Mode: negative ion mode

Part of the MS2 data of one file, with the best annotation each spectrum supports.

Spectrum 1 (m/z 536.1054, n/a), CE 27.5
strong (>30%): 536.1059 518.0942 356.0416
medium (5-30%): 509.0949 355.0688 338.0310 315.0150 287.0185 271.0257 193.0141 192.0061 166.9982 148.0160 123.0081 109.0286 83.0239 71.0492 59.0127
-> Formula C25H18ClF2N7O3 ([M-H]-), rings plus double bonds: 19. No structure assigned.
Peak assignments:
  192.0061: C4H5ClN4O3-•
  193.0141: C4H6ClN4O3-
  315.0150: C16H6ClF2N2O-
  356.0416: C18H9ClF2N3O- (loss of C7H8N4O2)
  509.0949: C24H16ClF2N6O3- (loss of HCN)
  518.0942: C25H15ClF2N7O2- (loss of H2O)
  536.1059: C25H17ClF2N7O3- precursor

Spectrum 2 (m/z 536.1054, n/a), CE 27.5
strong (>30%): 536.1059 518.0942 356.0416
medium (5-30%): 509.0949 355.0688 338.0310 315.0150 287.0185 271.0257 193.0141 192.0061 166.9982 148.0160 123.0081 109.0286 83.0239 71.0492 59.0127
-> Ion C25H17ClF2N7O3-; neutral C25H18ClF2N7O3, RDBE 19; structure open.
Peak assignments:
  192.0061: C4H5ClN4O3-•
  193.0141: C4H6ClN4O3-
  315.0150: C16H6ClF2N2O-
  356.0416: C18H9ClF2N3O- (loss of C7H8N4O2)
  509.0949: C24H16ClF2N6O3- (loss of HCN)
  518.0942: C25H15ClF2N7O2- (loss of H2O)
  536.1059: C25H17ClF2N7O3- precursor

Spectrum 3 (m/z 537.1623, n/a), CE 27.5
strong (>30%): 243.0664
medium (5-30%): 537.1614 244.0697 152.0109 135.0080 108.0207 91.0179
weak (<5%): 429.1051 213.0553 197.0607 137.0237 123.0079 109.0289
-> Ion C25H29O13-, likely [M-H]- of C25H30O13; structure open.
Peak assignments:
  108.0207: C6H4O2-•
  137.0237: C7H5O3-
  152.0109: C7H4O4-•
  243.0664: C14H11O4-
  537.1614: C25H29O13- precursor

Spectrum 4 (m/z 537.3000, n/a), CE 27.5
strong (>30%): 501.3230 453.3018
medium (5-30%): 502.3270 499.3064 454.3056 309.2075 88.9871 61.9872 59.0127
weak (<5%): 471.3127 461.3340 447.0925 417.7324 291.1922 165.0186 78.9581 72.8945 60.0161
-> Ion formula C30H46ClO6-; adduct and structure open.
Peak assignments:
  88.9871: C2HO4-
  309.2075: C18H29O4-
  453.3018: C29H41O4- (loss of CH5ClO2)
  471.3127: C29H43O5- (loss of CH3ClO)
  501.3230: C30H45O6- (loss of HCl)

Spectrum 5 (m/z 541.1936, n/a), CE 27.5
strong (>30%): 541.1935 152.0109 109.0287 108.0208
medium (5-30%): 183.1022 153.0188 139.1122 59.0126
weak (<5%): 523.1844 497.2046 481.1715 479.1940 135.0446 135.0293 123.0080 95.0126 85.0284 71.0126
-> Ion C25H33O13-, likely [M-H]- of C25H34O13; structure open.
Peak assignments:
  108.0208: C6H4O2-•
  109.0287: C6H5O2-
  135.0293: C4H7O5-
  135.0446: C8H7O2-
  139.1122: C9H15O-
  152.0109: C7H4O4-•
  153.0188: C7H5O4-
  183.1022: C10H15O3-
  479.1940: C24H31O10- (loss of CH2O3)
  481.1715: C23H29O11- (loss of C2H4O2)
  497.2046: C24H33O11- (loss of CO2)
  541.1935: C25H33O13- precursor

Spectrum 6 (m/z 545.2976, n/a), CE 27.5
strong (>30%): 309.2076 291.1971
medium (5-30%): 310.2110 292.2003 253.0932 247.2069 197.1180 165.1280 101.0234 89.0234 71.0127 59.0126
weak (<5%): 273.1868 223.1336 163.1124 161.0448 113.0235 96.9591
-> Ion formula C27H45O11-; adduct and structure open.
Peak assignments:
  165.1280: C11H17O-
  197.1180: C11H17O3-
  247.2069: C17H27O-
  253.0932: C9H17O8-
  291.1971: C18H27O3-
  309.2076: C18H29O4-

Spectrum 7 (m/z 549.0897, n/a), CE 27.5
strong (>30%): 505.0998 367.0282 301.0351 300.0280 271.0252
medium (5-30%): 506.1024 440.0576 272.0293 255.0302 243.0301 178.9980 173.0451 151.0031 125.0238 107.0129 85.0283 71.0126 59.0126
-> Ion C24H21O15-, likely [M-H]- of C24H22O15; structure open. Class: Flavonoids.
Peak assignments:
  125.0238: C6H5O3-
  173.0451: C7H9O5-
  243.0301: C13H7O5-
  300.0280: C15H8O7-•
  301.0351: C15H9O7-
  505.0998: C23H21O13- (loss of CO2)
Candidates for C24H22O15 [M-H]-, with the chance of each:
  0.30 Quercetin 3-O-malonylglucoside, O=C(O)CC(=O)OCC1OC(Oc2c(-c3ccc(O)c(O)c3)oc3cc(O)cc(O)c3c2=O)C(O)C(O)C1O
  0.08 O=C(O)CC(=O)OC1C(Oc2c(-c3ccc(O)c(O)c3)oc3cc(O)cc(O)c3c2=O)OC(CO)C(O)C1O
  0.06 O=C(O)CC(=O)OC1C(O)C(CO)OC(Oc2c(-c3ccc(O)c(O)c3)oc3cc(O)cc(O)c3c2=O)C1O
  0.56 other

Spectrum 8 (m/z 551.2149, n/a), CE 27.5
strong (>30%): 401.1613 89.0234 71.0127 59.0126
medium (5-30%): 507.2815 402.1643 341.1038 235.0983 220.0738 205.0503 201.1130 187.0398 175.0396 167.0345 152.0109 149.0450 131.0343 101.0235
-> Ion C27H35O12-, likely [M-H]- of C27H36O12; structure open.
Peak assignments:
  131.0343: C5H7O4-
  149.0450: C5H9O5-
  152.0109: C7H4O4-•
  167.0345: C8H7O4-
  175.0396: C10H7O3-
  187.0398: C11H7O3-
  201.1130: C10H17O4-
  205.0503: C11H9O4-
  235.0983: C13H15O4-
  341.1038: C19H17O6-
  401.1613: C22H25O7- (loss of C5H10O5)

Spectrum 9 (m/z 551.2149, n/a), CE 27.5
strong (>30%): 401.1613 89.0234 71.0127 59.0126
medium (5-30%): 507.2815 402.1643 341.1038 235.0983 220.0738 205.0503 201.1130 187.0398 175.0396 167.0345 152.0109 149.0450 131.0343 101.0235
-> Ion C27H35O12-, likely [M-H]- of C27H36O12; structure open.
Peak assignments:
  131.0343: C5H7O4-
  149.0450: C5H9O5-
  152.0109: C7H4O4-•
  167.0345: C8H7O4-
  175.0396: C10H7O3-
  187.0398: C11H7O3-
  201.1130: C10H17O4-
  205.0503: C11H9O4-
  235.0983: C13H15O4-
  341.1038: C19H17O6-
  401.1613: C22H25O7- (loss of C5H10O5)

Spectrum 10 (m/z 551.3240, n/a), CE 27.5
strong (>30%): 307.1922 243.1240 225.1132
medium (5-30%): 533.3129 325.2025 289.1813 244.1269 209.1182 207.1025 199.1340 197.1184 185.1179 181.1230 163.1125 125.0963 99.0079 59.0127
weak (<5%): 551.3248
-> Ion formula C30H47O9-; adduct and structure open.
Peak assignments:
  99.0079: C4H3O3-
  125.0963: C8H13O-
  163.1125: C11H15O-
  181.1230: C11H17O2-
  185.1179: C10H17O3-
  197.1184: C11H17O3-
  199.1340: C11H19O3-
  207.1025: C12H15O3-
  209.1182: C12H17O3-
  225.1132: C12H17O4-
  243.1240: C12H19O5-
  289.1813: C18H25O3-
  307.1922: C18H27O4-
  325.2025: C18H29O5-
  533.3129: C30H45O8- (loss of H2O)
  551.3248: C30H47O9- precursor

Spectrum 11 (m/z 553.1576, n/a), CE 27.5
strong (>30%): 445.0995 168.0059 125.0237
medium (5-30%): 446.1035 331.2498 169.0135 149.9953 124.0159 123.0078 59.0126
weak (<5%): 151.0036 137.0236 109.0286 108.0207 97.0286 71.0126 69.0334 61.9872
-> Ion C25H29O14-, likely [M-H]- of C25H30O14; structure open.
Peak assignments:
  124.0159: C6H4O3-•
  125.0237: C6H5O3-
  168.0059: C7H4O5-•
  169.0135: C7H5O5-
  445.0995: C18H21O13- (loss of C7H8O)

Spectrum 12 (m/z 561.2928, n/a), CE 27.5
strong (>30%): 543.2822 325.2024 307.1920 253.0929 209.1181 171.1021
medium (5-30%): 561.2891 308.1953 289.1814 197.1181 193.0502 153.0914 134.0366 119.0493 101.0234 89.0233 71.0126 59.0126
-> Ion formula C27H45O12-; adduct and structure open.
Peak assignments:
  119.0493: C8H7O-
  153.0914: C9H13O2-
  171.1021: C9H15O3-
  193.0502: C10H9O4-
  197.1181: C11H17O3-
  209.1181: C12H17O3-
  253.0929: C9H17O8-
  289.1814: C18H25O3-
  307.1920: C18H27O4-
  325.2024: C18H29O5-
  543.2822: C27H43O11- (loss of H2O)
  561.2891: C27H45O12- precursor

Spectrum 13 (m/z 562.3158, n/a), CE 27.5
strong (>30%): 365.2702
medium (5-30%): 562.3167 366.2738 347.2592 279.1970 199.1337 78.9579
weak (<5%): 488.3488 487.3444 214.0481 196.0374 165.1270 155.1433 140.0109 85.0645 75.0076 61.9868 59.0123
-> Ion C27H49NO9P-, likely [M-H]- of C27H50NO9P; structure open. Class: Glycerophospholipids.
Peak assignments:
  199.1337: C11H19O3-
  279.1970: C17H27O3-
  347.2592: C22H35O3-
  365.2702: C22H37O4- (loss of C5H12NO5P)
  562.3167: C27H49NO9P- precursor

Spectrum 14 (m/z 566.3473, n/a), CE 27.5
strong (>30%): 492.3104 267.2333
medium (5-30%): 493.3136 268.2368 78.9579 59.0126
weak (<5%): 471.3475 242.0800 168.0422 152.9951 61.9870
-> Ion formula C27H53NO9P-; adduct and structure open. Class: Glycerophospholipids.
Peak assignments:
  267.2333: C17H31O2-
  492.3104: C24H47NO7P- (loss of C3H6O2)

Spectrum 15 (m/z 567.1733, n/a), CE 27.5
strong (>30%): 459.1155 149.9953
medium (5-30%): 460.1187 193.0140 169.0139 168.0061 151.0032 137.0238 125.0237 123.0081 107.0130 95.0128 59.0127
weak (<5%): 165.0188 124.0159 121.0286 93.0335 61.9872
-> Ion C26H31O14-, likely [M-H]- of C26H32O14; structure open.
Peak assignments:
  125.0237: C6H5O3-
  137.0238: C7H5O3-
  165.0188: C8H5O4-
  168.0061: C7H4O5-•
  169.0139: C7H5O5-
  193.0140: C9H5O5-
  459.1155: C19H23O13- (loss of C7H8O)

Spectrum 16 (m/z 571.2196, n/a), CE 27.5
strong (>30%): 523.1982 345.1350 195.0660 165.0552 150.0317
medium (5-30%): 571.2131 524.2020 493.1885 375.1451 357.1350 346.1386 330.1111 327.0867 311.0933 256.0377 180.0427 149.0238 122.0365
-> Ion C30H35O11-, likely [M-H]- of C30H36O11; structure open.
Peak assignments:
  122.0365: C7H6O2-•
  149.0238: C8H5O3-
  150.0317: C8H6O3-•
  165.0552: C9H9O3-
  195.0660: C10H11O4-
  311.0933: C18H15O5-
  327.0867: C18H15O6-
  330.1111: C18H18O6-•
  345.1350: C19H21O6-
  357.1350: C20H21O6-
  375.1451: C20H23O7- (loss of C10H12O4)
  493.1885: C28H29O8- (loss of C2H6O3)
  523.1982: C29H31O9- (loss of CH4O2)
  571.2131: C30H35O11- precursor

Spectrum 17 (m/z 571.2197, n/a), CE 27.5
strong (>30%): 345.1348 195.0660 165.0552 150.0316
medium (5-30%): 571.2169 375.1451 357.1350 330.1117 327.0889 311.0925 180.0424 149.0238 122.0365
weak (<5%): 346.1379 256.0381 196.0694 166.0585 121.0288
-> Ion C30H35O11-, likely [M-H]- of C30H36O11; structure open.
Peak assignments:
  121.0288: C7H5O2-
  122.0365: C7H6O2-•
  149.0238: C8H5O3-
  150.0316: C8H6O3-•
  165.0552: C9H9O3-
  195.0660: C10H11O4-
  311.0925: C18H15O5-
  330.1117: C18H18O6-•
  345.1348: C19H21O6-
  357.1350: C20H21O6-
  375.1451: C20H23O7- (loss of C10H12O4)
  571.2169: C30H35O11- precursor

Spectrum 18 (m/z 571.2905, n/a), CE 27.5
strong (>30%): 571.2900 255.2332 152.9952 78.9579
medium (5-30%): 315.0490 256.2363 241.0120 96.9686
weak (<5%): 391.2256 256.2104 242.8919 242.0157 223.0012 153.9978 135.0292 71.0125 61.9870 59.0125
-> Fragments are those of a lysophosphatidylinositol. Mass fits LPI 16:0, C25H49O12P, as [M-H]-.
Peak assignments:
  152.9952: C3H6O5P-
  241.0120: C6H10O8P-
  255.2332: C16H31O2-
  315.0490: C9H16O10P-
  391.2256: C19H36O6P- (loss of C6H12O6)
  571.2900: C25H48O12P- precursor

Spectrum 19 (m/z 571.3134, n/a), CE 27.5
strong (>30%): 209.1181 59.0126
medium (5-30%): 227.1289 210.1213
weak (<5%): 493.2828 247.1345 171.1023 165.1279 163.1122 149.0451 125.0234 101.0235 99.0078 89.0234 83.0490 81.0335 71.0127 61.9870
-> Ion formula C29H47O11-; adduct and structure open.
Peak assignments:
  171.1023: C9H15O3-
  209.1181: C12H17O3-
  227.1289: C12H19O4-

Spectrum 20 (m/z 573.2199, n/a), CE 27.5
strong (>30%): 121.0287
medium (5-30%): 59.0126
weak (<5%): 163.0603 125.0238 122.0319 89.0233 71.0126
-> No annotation.

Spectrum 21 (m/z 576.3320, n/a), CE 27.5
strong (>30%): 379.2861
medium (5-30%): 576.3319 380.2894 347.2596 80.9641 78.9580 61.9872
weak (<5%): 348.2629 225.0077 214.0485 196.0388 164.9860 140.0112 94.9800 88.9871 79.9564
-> Ion formula C28H51NO9P-; adduct and structure open. Class: Glycerophospholipids.
Peak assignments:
  347.2596: C22H35O3-
  379.2861: C23H39O4- (loss of C5H12NO5P)
  576.3319: C28H51NO9P- precursor

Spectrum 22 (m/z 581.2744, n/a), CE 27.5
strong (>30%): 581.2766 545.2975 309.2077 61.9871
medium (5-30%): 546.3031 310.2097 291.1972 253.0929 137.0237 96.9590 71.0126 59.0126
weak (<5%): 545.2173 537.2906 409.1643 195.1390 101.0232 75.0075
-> Ion formula C27H46ClO11-; adduct and structure open.
Peak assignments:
  137.0237: C7H5O3-
  253.0929: C9H17O8-
  291.1972: C18H27O3-
  309.2077: C18H29O4-
  545.2975: C27H45O11- (loss of HCl)
  581.2766: C27H46ClO11- precursor

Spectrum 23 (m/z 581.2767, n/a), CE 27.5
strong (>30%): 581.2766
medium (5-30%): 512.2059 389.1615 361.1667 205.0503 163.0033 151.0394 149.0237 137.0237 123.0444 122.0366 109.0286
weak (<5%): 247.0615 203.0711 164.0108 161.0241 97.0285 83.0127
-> Ion C33H41O9-, likely [M-H]- of C33H42O9; structure open.
Peak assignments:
  109.0286: C6H5O2-
  122.0366: C7H6O2-•
  123.0444: C7H7O2-
  137.0237: C7H5O3-
  149.0237: C8H5O3-
  151.0394: C8H7O3-
  161.0241: C9H5O3-
  203.0711: C12H11O3-
  205.0503: C11H9O4-
  247.0615: C13H11O5-
  361.1667: C20H25O6-
  389.1615: C21H25O7- (loss of C12H16O2)
  512.2059: C28H32O9-•
  581.2766: C33H41O9- precursor

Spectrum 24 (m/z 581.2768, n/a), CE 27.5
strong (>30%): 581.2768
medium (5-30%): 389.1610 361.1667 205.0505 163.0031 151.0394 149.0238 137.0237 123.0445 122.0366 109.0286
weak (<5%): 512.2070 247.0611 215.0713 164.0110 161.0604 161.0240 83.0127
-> Ion C33H41O9-, likely [M-H]- of C33H42O9; structure open.
Peak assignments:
  109.0286: C6H5O2-
  122.0366: C7H6O2-•
  123.0445: C7H7O2-
  137.0237: C7H5O3-
  149.0238: C8H5O3-
  151.0394: C8H7O3-
  161.0240: C9H5O3-
  161.0604: C10H9O2-
  205.0505: C11H9O4-
  215.0713: C13H11O3-
  247.0611: C13H11O5-
  361.1667: C20H25O6-
  389.1610: C21H25O7- (loss of C12H16O2)
  512.2070: C28H32O9-•
  581.2768: C33H41O9- precursor

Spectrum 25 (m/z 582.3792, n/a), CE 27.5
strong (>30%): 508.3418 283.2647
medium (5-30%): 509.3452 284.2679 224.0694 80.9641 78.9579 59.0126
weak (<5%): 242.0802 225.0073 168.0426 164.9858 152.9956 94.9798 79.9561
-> C26H54NO7P, seen as [M+CH3COO]-: LPC 18:0.
Peak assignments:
  152.9956: C3H6O5P-
  168.0426: C4H11NO4P-
  224.0694: C7H15NO5P-
  242.0802: C7H17NO6P-
  283.2647: C18H35O2-
  508.3418: C25H51NO7P- (loss of C3H6O2)

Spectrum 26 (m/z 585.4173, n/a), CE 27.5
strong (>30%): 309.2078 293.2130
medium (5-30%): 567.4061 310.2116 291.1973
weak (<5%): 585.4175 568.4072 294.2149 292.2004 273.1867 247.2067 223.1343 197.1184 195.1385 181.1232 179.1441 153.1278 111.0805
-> Ion formula C36H57O6-; adduct and structure open.
Peak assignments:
  291.1973: C18H27O3-
  293.2130: C18H29O3-
  309.2078: C18H29O4-
  567.4061: C36H55O5- (loss of H2O)
  585.4175: C36H57O6- precursor

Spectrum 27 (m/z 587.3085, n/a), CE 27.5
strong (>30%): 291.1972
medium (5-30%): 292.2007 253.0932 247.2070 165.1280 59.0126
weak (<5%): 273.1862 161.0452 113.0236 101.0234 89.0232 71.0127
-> Ion formula C29H47O12-; adduct and structure open.
Peak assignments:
  165.1280: C11H17O-
  247.2070: C17H27O-
  253.0932: C9H17O8-
  273.1862: C18H25O2-
  291.1972: C18H27O3-
Candidates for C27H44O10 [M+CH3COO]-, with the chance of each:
  0.14 CCC=CCC1C(=O)C=CC1CCCCCCCC(=O)OCC(O)COC1OC(CO)C(O)C(O)C1O
  0.86 other

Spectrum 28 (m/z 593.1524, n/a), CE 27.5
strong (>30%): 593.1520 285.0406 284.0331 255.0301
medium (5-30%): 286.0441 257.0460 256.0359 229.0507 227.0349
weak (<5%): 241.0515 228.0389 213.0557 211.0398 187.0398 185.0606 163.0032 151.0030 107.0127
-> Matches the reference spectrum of kaempferol-3-O-rutinoside. Formula C27H30O15, ion [M-H]-, structure CC1OC(OCC2OC(Oc3c(-c4ccc(O)cc4)oc4cc(O)cc(O)c4c3=O)C(O)C(O)C2O)C(O)C(O)C1O. The spectrum does not separate it from Kaempferol-3-O-glucoside-3''-rhamnoside (CC1OC(OC2C(O)C(CO)OC(Oc3c(-c4ccc(O)cc4)oc4cc(O)cc(O)c4c3=O)C2O)C(O)C(O)C1O).
Peak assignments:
  185.0606: C12H9O2-
  187.0398: C11H7O3-
  211.0398: C13H7O3-
  213.0557: C13H9O3-
  227.0349: C13H7O4-
  229.0507: C13H9O4-
  241.0515: C14H9O4-
  257.0460: C14H9O5-
  284.0331: C15H8O6-•
  285.0406: C15H9O6-
  593.1520: C27H29O15- precursor

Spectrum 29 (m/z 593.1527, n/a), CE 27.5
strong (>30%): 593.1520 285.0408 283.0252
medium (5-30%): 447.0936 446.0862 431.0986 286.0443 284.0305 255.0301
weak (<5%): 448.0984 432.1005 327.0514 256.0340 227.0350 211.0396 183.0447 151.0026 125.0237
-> Level 2: Kaempferol-3-O-glucoside-7-O-rhamnoside | C27H30O15 | [M-H]- | CC1OC(Oc2cc(O)c3c(=O)c(OC4OC(CO)C(O)C(O)C4O)c(-c4ccc(O)cc4)oc3c2)C(O)C(O)C1O Regioisomers cannot be ruled out by MS2.
Peak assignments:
  285.0408: C15H9O6-
  431.0986: C21H19O10- (loss of C6H10O5)
  447.0936: C21H19O11- (loss of C6H10O4)
  593.1520: C27H29O15- precursor
